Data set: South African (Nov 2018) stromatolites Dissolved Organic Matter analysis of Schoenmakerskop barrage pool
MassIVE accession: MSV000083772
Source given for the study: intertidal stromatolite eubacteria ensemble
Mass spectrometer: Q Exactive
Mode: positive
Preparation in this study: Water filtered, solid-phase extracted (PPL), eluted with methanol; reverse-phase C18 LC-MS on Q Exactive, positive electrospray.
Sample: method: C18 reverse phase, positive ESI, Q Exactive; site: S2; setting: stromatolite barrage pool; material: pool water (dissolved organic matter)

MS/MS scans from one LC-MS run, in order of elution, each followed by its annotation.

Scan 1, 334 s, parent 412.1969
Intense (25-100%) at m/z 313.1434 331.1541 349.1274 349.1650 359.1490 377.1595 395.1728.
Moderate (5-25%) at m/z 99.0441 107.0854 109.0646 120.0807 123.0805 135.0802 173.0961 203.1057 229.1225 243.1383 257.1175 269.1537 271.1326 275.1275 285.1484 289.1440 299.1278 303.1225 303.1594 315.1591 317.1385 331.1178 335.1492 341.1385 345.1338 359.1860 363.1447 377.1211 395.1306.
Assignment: Composition C20H30NO8+; not identified further.
Peak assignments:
  99.0441 C5H7O2+
  107.0854 C8H11+
  109.0646 C7H9O+
  123.0805 C8H11O+
  135.0802 C9H11O+
  173.0961 C12H13O+
  203.1057 C13H15O2+
  229.1225 C15H17O2+
  243.1383 C16H19O2+
  269.1537 C18H21O2+
  271.1326 C17H19O3+
  275.1275 C16H19O4+
  285.1484 C18H21O3+
  289.1440 C17H21O4+
  299.1278 C18H19O4+
  303.1225 C17H19O5+
  303.1594 C18H23O4+
  313.1434 C19H21O4+
  315.1591 C19H23O4+
  317.1385 C18H21O5+
  331.1178 C18H19O6+
  331.1541 C19H23O5+
  335.1492 C18H23O6+
  341.1385 C20H21O5+
  345.1338 C19H21O6+
  349.1274 C18H21O7+
  349.1650 C19H25O6+
  359.1490 C20H23O6+
  363.1447 C19H23O7+
  377.1595 C20H25O7+

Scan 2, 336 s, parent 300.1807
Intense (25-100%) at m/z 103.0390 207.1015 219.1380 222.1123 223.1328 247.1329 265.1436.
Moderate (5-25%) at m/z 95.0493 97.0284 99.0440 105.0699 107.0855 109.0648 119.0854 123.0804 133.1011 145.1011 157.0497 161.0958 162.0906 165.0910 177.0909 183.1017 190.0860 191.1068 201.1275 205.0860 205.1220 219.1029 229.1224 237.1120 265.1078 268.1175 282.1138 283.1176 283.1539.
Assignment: Composition C15H26NO5+; not identified further.
Peak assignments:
  95.0493 C6H7O+
  97.0284 C5H5O2+
  99.0440 C5H7O2+
  103.0390 C4H7O3+
  105.0699 C8H9+
  107.0855 C8H11+
  109.0648 C7H9O+
  119.0854 C9H11+
  123.0804 C8H11O+
  133.1011 C10H13+
  145.1011 C11H13+
  157.0497 C7H9O4+
  161.0958 C11H13O+
  162.0906 C10H12NO+
  165.0910 C10H13O2+
  183.1017 C10H15O3+
  191.1068 C12H15O2+
  201.1275 C14H17O+
  205.0860 C12H13O3+
  205.1220 C13H17O2+
  207.1015 C12H15O3+
  219.1380 C14H19O2+
  222.1123 C12H16NO3+
  223.1328 C13H19O3+
  229.1224 C15H17O2+
  237.1120 C13H17O4+
  247.1329 C15H19O3+
  265.1436 C15H21O4+
  283.1539 C15H23O5+

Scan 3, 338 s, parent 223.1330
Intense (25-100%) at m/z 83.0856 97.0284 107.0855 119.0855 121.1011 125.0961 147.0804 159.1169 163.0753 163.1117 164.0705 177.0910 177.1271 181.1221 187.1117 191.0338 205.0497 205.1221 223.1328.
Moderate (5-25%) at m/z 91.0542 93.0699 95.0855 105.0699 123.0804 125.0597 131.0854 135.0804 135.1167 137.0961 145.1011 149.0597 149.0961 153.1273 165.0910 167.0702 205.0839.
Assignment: Composition C13H19O3+; not identified further.
Peak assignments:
  83.0856 C6H11+
  91.0542 C7H7+
  93.0699 C7H9+
  95.0855 C7H11+
  97.0284 C5H5O2+
  105.0699 C8H9+
  107.0855 C8H11+
  119.0855 C9H11+
  123.0804 C8H11O+
  125.0597 C7H9O2+
  125.0961 C8H13O+
  131.0854 C10H11+
  135.0804 C9H11O+
  135.1167 C10H15+
  137.0961 C9H13O+
  145.1011 C11H13+
  147.0804 C10H11O+
  149.0597 C9H9O2+
  149.0961 C10H13O+
  153.1273 C10H17O+
  159.1169 C12H15+
  163.0753 C10H11O2+
  163.1117 C11H15O+
  165.0910 C10H13O2+
  167.0702 C9H11O3+
  177.0910 C11H13O2+
  177.1271 C12H17O+
  181.1221 C11H17O2+
  187.1117 C13H15O+
  205.1221 C13H17O2+
  223.1328 precursor

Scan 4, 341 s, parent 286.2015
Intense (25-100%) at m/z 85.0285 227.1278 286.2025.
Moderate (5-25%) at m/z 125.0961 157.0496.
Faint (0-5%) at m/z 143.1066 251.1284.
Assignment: Composition C15H28NO4+; not identified further. Class: Fatty Acyls.
Peak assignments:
  85.0285 C4H5O2+
  125.0961 C8H13O+
  143.1066 C8H15O2+
  157.0496 C7H9O4+
  227.1278 C12H19O4+
  286.2025 precursor

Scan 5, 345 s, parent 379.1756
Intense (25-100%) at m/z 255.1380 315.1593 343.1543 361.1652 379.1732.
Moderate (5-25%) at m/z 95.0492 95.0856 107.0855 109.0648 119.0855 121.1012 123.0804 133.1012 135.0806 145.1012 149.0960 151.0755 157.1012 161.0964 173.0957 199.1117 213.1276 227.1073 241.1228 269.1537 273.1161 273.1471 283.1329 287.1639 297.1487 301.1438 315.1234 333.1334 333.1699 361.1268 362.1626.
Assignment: C20H27O7+; most likely C20H26O7 as [M+H]+. No structure assigned.
Peak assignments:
  95.0492 C6H7O+
  95.0856 C7H11+
  107.0855 C8H11+
  109.0648 C7H9O+
  119.0855 C9H11+
  123.0804 C8H11O+
  133.1012 C10H13+
  135.0806 C9H11O+
  145.1012 C11H13+
  149.0960 C10H13O+
  151.0755 C9H11O2+
  157.1012 C12H13+
  161.0964 C11H13O+
  173.0957 C12H13O+
  199.1117 C14H15O+
  213.1276 C15H17O+
  227.1073 C15H15O2+
  241.1228 C16H17O2+
  255.1380 C17H19O2+
  269.1537 C18H21O2+
  283.1329 C18H19O3+
  287.1639 C18H23O3+
  297.1487 C19H21O3+
  301.1438 C18H21O4+
  315.1234 C18H19O5+
  315.1593 C19H23O4+
  333.1334 C18H21O6+
  333.1699 C19H25O5+
  343.1543 C20H23O5+
  361.1652 C20H25O6+
  379.1732 precursor

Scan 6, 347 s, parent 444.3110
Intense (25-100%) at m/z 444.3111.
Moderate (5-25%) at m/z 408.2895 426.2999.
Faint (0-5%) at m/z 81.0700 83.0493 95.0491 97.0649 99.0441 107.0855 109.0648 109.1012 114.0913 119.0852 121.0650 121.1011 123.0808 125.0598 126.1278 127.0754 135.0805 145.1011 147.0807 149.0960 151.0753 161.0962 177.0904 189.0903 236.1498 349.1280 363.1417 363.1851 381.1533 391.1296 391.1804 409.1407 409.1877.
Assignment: Composition C27H42NO4+; not identified further. Class: Steroids and steroid derivatives.
Peak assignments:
  81.0700 C6H9+
  83.0493 C5H7O+
  95.0491 C6H7O+
  97.0649 C6H9O+
  99.0441 C5H7O2+
  107.0855 C8H11+
  109.0648 C7H9O+
  109.1012 C8H13+
  114.0913 C6H12NO+
  119.0852 C9H11+
  121.0650 C8H9O+
  123.0808 C8H11O+
  125.0598 C7H9O2+
  126.1278 C8H16N+
  127.0754 C7H11O2+
  135.0805 C9H11O+
  145.1011 C11H13+
  147.0807 C10H11O+
  149.0960 C10H13O+
  151.0753 C9H11O2+
  161.0962 C11H13O+
  177.0904 C11H13O2+
  189.0903 C12H13O2+
  408.2895 C27H38NO2+
  426.2999 C27H40NO3+
  444.3111 precursor

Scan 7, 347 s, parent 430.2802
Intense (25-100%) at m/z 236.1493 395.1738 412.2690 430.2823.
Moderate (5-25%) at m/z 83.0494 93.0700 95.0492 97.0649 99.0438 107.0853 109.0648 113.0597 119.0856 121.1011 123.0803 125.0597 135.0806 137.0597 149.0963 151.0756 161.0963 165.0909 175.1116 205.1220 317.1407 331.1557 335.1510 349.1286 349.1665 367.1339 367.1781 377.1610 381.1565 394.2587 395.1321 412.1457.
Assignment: Ion formula probably C22H40NO7+.
Peak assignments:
  83.0494 C5H7O+
  93.0700 C7H9+
  95.0492 C6H7O+
  97.0649 C6H9O+
  99.0438 C5H7O2+
  107.0853 C8H11+
  109.0648 C7H9O+
  113.0597 C6H9O2+
  119.0856 C9H11+
  123.0803 C8H11O+
  125.0597 C7H9O2+
  135.0806 C9H11O+
  137.0597 C8H9O2+
  149.0963 C10H13O+
  151.0756 C9H11O2+
  161.0963 C11H13O+
  165.0909 C10H13O2+
  175.1116 C12H15O+
  205.1220 C13H17O2+
  236.1493 C10H22NO5+
  394.2587 C22H36NO5+
  412.2690 C22H38NO6+
  430.2823 precursor

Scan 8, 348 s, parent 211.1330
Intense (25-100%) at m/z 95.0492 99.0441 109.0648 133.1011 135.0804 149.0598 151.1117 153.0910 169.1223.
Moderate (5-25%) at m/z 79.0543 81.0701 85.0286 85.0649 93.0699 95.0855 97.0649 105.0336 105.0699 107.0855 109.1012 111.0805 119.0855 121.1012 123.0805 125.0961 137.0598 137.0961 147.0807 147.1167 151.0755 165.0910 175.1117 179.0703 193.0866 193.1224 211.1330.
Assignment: Composition C12H19O3+; not identified further.
Peak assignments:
  79.0543 C6H7+
  81.0701 C6H9+
  85.0286 C4H5O2+
  85.0649 C5H9O+
  93.0699 C7H9+
  95.0492 C6H7O+
  95.0855 C7H11+
  97.0649 C6H9O+
  99.0441 C5H7O2+
  105.0336 C7H5O+
  105.0699 C8H9+
  107.0855 C8H11+
  109.0648 C7H9O+
  109.1012 C8H13+
  111.0805 C7H11O+
  119.0855 C9H11+
  123.0805 C8H11O+
  125.0961 C8H13O+
  133.1011 C10H13+
  135.0804 C9H11O+
  137.0598 C8H9O2+
  137.0961 C9H13O+
  147.0807 C10H11O+
  147.1167 C11H15+
  149.0598 C9H9O2+
  151.0755 C9H11O2+
  151.1117 C10H15O+
  153.0910 C9H13O2+
  165.0910 C10H13O2+
  169.1223 C10H17O2+
  175.1117 C12H15O+
  193.1224 C12H17O2+
  211.1330 precursor

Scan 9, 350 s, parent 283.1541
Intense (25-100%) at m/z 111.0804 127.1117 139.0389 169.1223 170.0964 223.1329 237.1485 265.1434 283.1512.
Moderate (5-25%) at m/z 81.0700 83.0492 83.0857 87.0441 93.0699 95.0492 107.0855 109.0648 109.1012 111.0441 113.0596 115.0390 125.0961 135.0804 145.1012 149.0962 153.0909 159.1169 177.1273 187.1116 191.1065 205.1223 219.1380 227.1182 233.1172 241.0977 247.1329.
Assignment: Composition C15H23O5+; not identified further.
Peak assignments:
  81.0700 C6H9+
  83.0492 C5H7O+
  83.0857 C6H11+
  87.0441 C4H7O2+
  93.0699 C7H9+
  95.0492 C6H7O+
  107.0855 C8H11+
  109.0648 C7H9O+
  109.1012 C8H13+
  111.0441 C6H7O2+
  111.0804 C7H11O+
  113.0596 C6H9O2+
  115.0390 C5H7O3+
  125.0961 C8H13O+
  127.1117 C8H15O+
  135.0804 C9H11O+
  139.0389 C7H7O3+
  145.1012 C11H13+
  149.0962 C10H13O+
  153.0909 C9H13O2+
  159.1169 C12H15+
  169.1223 C10H17O2+
  177.1273 C12H17O+
  187.1116 C13H15O+
  191.1065 C12H15O2+
  205.1223 C13H17O2+
  219.1380 C14H19O2+
  223.1329 C13H19O3+
  233.1172 C14H17O3+
  237.1485 C14H21O3+
  247.1329 C15H19O3+
  265.1434 C15H21O4+
  283.1512 precursor

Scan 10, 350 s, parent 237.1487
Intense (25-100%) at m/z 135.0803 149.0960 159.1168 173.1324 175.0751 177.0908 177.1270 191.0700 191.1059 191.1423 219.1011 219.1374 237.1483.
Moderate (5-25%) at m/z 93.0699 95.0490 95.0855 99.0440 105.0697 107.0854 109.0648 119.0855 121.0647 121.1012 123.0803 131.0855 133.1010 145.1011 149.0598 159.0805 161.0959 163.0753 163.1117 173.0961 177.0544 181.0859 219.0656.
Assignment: Composition C14H21O3+; not identified further.
Peak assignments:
  93.0699 C7H9+
  95.0490 C6H7O+
  95.0855 C7H11+
  99.0440 C5H7O2+
  105.0697 C8H9+
  107.0854 C8H11+
  109.0648 C7H9O+
  119.0855 C9H11+
  121.0647 C8H9O+
  123.0803 C8H11O+
  131.0855 C10H11+
  133.1010 C10H13+
  135.0803 C9H11O+
  145.1011 C11H13+
  149.0598 C9H9O2+
  149.0960 C10H13O+
  159.0805 C11H11O+
  159.1168 C12H15+
  161.0959 C11H13O+
  163.0753 C10H11O2+
  163.1117 C11H15O+
  173.0961 C12H13O+
  173.1324 C13H17+
  175.0751 C11H11O2+
  177.0908 C11H13O2+
  177.1270 C12H17O+
  181.0859 C10H13O3+
  191.1059 C12H15O2+
  191.1423 C13H19O+
  219.1374 C14H19O2+
  237.1483 precursor

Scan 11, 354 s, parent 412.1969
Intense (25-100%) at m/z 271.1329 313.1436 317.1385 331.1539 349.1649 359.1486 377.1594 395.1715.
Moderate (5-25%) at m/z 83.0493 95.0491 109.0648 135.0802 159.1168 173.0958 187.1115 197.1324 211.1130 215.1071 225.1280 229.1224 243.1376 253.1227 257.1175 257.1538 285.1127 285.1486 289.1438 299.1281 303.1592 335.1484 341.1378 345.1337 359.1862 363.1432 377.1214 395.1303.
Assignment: C20H30NO8+; most likely C20H26O8 as [M+NH4]+. No structure assigned.
Peak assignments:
  83.0493 C5H7O+
  95.0491 C6H7O+
  109.0648 C7H9O+
  135.0802 C9H11O+
  159.1168 C12H15+
  173.0958 C12H13O+
  187.1115 C13H15O+
  197.1324 C15H17+
  215.1071 C14H15O2+
  225.1280 C16H17O+
  229.1224 C15H17O2+
  243.1376 C16H19O2+
  253.1227 C17H17O2+
  257.1538 C17H21O2+
  271.1329 C17H19O3+
  285.1127 C17H17O4+
  285.1486 C18H21O3+
  289.1438 C17H21O4+
  299.1281 C18H19O4+
  303.1592 C18H23O4+
  313.1436 C19H21O4+
  317.1385 C18H21O5+
  331.1539 C19H23O5+
  335.1484 C18H23O6+
  341.1378 C20H21O5+
  345.1337 C19H21O6+
  349.1649 C19H25O6+
  359.1486 C20H23O6+
  363.1432 C19H23O7+
  377.1594 C20H25O7+

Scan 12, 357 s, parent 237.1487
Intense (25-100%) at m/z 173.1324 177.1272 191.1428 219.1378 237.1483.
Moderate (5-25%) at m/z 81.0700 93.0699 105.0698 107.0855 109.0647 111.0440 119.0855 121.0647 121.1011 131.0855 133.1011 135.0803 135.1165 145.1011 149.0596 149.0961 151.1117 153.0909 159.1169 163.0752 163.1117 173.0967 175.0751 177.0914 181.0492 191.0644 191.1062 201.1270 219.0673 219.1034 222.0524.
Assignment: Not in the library, but it fragments like parthenolide (C=C1C(=O)OC2C1CCC(C)=CCCC1(C)OC21) offset by -12.0000 = -C. (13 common, 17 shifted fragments) So [M+H]+ of C14H20O3. The formula is firmer than the structure.
Peak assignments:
  81.0700 C6H9+
  93.0699 C7H9+
  105.0698 C8H9+
  107.0855 C8H11+
  109.0647 C7H9O+
  119.0855 C9H11+
  121.0647 C8H9O+
  131.0855 C10H11+
  133.1011 C10H13+
  135.0803 C9H11O+
  135.1165 C10H15+
  145.1011 C11H13+
  149.0961 C10H13O+
  159.1169 C12H15+
  163.0752 C10H11O2+
  163.1117 C11H15O+
  173.0967 C12H13O+
  173.1324 C13H17+
  175.0751 C11H11O2+
  177.0914 C11H13O2+
  177.1272 C12H17O+
  191.1062 C12H15O2+
  191.1428 C13H19O+
  201.1270 C14H17O+
  219.1378 C14H19O2+
  237.1483 precursor

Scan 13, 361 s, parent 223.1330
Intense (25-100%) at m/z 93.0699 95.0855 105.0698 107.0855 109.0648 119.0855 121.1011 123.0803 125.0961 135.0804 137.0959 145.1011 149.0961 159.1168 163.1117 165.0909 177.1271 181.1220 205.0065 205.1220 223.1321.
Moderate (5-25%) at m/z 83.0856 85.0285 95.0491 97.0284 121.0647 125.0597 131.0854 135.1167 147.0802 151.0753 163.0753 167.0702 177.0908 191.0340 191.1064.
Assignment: Composition C13H19O3+; not identified further.
Peak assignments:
  83.0856 C6H11+
  85.0285 C4H5O2+
  93.0699 C7H9+
  95.0491 C6H7O+
  95.0855 C7H11+
  97.0284 C5H5O2+
  105.0698 C8H9+
  107.0855 C8H11+
  109.0648 C7H9O+
  119.0855 C9H11+
  121.0647 C8H9O+
  123.0803 C8H11O+
  125.0597 C7H9O2+
  125.0961 C8H13O+
  131.0854 C10H11+
  135.0804 C9H11O+
  135.1167 C10H15+
  137.0959 C9H13O+
  145.1011 C11H13+
  147.0802 C10H11O+
  149.0961 C10H13O+
  151.0753 C9H11O2+
  159.1168 C12H15+
  163.0753 C10H11O2+
  163.1117 C11H15O+
  165.0909 C10H13O2+
  167.0702 C9H11O3+
  177.0908 C11H13O2+
  177.1271 C12H17O+
  181.1220 C11H17O2+
  191.1064 C12H15O2+
  205.1220 C13H17O2+
  223.1321 precursor

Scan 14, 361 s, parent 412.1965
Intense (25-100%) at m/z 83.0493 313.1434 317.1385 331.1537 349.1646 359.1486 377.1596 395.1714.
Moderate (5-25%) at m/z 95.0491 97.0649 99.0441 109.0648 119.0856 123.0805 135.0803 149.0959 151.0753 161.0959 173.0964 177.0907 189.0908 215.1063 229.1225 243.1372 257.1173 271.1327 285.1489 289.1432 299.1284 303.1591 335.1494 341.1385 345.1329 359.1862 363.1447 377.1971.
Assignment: C20H30NO8+; most likely C20H26O8 as [M+NH4]+. No structure assigned.
Peak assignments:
  83.0493 C5H7O+
  95.0491 C6H7O+
  97.0649 C6H9O+
  99.0441 C5H7O2+
  109.0648 C7H9O+
  119.0856 C9H11+
  123.0805 C8H11O+
  135.0803 C9H11O+
  149.0959 C10H13O+
  151.0753 C9H11O2+
  161.0959 C11H13O+
  173.0964 C12H13O+
  177.0907 C11H13O2+
  189.0908 C12H13O2+
  215.1063 C14H15O2+
  229.1225 C15H17O2+
  243.1372 C16H19O2+
  271.1327 C17H19O3+
  285.1489 C18H21O3+
  289.1432 C17H21O4+
  299.1284 C18H19O4+
  303.1591 C18H23O4+
  313.1434 C19H21O4+
  317.1385 C18H21O5+
  331.1537 C19H23O5+
  335.1494 C18H23O6+
  341.1385 C20H21O5+
  345.1329 C19H21O6+
  349.1646 C19H25O6+
  359.1486 C20H23O6+
  363.1447 C19H23O7+
  377.1596 C20H25O7+

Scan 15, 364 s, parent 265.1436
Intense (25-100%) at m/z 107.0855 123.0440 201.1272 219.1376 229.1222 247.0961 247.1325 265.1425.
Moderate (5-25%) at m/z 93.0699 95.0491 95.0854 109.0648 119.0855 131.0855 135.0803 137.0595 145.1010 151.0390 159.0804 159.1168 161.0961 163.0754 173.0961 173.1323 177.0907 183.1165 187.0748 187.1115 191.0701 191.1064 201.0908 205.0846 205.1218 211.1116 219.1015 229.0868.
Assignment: Composition C15H21O4+; not identified further.
Peak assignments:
  93.0699 C7H9+
  95.0491 C6H7O+
  95.0854 C7H11+
  107.0855 C8H11+
  109.0648 C7H9O+
  119.0855 C9H11+
  123.0440 C7H7O2+
  131.0855 C10H11+
  135.0803 C9H11O+
  137.0595 C8H9O2+
  145.1010 C11H13+
  151.0390 C8H7O3+
  159.0804 C11H11O+
  159.1168 C12H15+
  161.0961 C11H13O+
  163.0754 C10H11O2+
  173.0961 C12H13O+
  173.1323 C13H17+
  177.0907 C11H13O2+
  183.1165 C14H15+
  187.0748 C12H11O2+
  187.1115 C13H15O+
  191.0701 C11H11O3+
  191.1064 C12H15O2+
  201.0908 C13H13O2+
  201.1272 C14H17O+
  205.1218 C13H17O2+
  211.1116 C15H15O+
  219.1015 C13H15O3+
  219.1376 C14H19O2+
  229.1222 C15H17O2+
  247.1325 C15H19O3+
  265.1425 precursor

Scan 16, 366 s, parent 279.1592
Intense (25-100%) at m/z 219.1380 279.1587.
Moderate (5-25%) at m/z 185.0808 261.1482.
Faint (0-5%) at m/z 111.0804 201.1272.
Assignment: Composition C16H23O4+; not identified further.
Peak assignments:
  111.0804 C7H11O+
  185.0808 C9H13O4+
  201.1272 C14H17O+
  219.1380 C14H19O2+
  261.1482 C16H21O3+
  279.1587 precursor

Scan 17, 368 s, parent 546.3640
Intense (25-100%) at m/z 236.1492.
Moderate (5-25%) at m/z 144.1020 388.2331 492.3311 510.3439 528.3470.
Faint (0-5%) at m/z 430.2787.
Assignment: C28H52NO9+; most likely C28H51NO9 as [M+H]+. No structure assigned.
Peak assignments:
  144.1020 C7H14NO2+
  236.1492 C10H22NO5+
  388.2331 C19H34NO7+
  430.2787 C22H40NO7+
  492.3311 C28H46NO6+

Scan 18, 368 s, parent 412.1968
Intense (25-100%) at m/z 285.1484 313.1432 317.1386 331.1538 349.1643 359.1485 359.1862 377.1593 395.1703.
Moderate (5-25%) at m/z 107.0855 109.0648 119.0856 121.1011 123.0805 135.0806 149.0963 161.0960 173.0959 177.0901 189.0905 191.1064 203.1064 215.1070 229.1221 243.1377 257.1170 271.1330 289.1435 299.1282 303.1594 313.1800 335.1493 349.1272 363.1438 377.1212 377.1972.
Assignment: C20H30NO8+; most likely C20H26O8 as [M+NH4]+. No structure assigned.
Peak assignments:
  107.0855 C8H11+
  109.0648 C7H9O+
  119.0856 C9H11+
  123.0805 C8H11O+
  135.0806 C9H11O+
  149.0963 C10H13O+
  161.0960 C11H13O+
  173.0959 C12H13O+
  177.0901 C11H13O2+
  189.0905 C12H13O2+
  191.1064 C12H15O2+
  203.1064 C13H15O2+
  215.1070 C14H15O2+
  229.1221 C15H17O2+
  243.1377 C16H19O2+
  271.1330 C17H19O3+
  285.1484 C18H21O3+
  289.1435 C17H21O4+
  299.1282 C18H19O4+
  303.1594 C18H23O4+
  313.1432 C19H21O4+
  317.1386 C18H21O5+
  331.1538 C19H23O5+
  335.1493 C18H23O6+
  349.1272 C18H21O7+
  349.1643 C19H25O6+
  359.1485 C20H23O6+
  363.1438 C19H23O7+
  377.1593 C20H25O7+
  395.1703 C20H27O8+
